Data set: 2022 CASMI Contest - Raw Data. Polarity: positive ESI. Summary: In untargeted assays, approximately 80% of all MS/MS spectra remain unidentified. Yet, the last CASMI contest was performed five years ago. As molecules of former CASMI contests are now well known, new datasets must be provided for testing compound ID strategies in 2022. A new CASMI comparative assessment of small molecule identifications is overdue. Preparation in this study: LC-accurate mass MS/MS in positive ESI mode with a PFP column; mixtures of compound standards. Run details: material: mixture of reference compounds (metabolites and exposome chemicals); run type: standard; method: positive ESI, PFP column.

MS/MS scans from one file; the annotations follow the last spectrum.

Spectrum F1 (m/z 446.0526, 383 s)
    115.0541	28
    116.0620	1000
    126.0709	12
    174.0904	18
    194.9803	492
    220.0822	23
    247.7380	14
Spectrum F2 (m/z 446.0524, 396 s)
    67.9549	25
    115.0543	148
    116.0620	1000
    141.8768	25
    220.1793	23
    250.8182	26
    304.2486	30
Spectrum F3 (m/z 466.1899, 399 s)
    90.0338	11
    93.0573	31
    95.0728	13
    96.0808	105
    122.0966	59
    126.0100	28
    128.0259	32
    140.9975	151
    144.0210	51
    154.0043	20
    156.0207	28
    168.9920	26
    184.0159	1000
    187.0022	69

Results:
F1 (446.0526): Best structure, with high confidence: O=S(=O)(NCCNCC=Cc1ccc(Br)cc1)c1cccc2cnccc12 (C20H20BrN3O2S, [M+H]+). Likely class: Isoquinolines and derivatives.
Assigned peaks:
116.0620 C9H8+•
194.9803 C9H8Br+ (*CC=Cc1ccc(Br)cc1)
Possible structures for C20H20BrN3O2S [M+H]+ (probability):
O=S(=O)(NCCNCC=Cc1ccc(Br)cc1)c1cccc2cnccc12: 0.90
other: 0.10
F2 (446.0524): Best structure, with high confidence: O=S(=O)(NCCNCC=Cc1ccc(Br)cc1)c1cccc2cnccc12 (C20H20BrN3O2S, [M+H]+). Likely class: Isoquinolines and derivatives.
Assigned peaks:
115.0543 C9H7+
116.0620 C9H8+•
Possible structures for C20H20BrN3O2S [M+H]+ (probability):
O=S(=O)(NCCNCC=Cc1ccc(Br)cc1)c1cccc2cnccc12: 0.92
other: 0.08
F3 (466.1899): Putatively Cisapride (C23H29ClFN3O4, [M+H]+): COc1cc(N)c(Cl)cc1C(=O)NC1CCN(CCCOc2ccc(F)cc2)CC1OC. Class: Benzenoids > Benzene and substituted derivatives.
Assigned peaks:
90.0338 C6H4N+
96.0808 C6H10N+
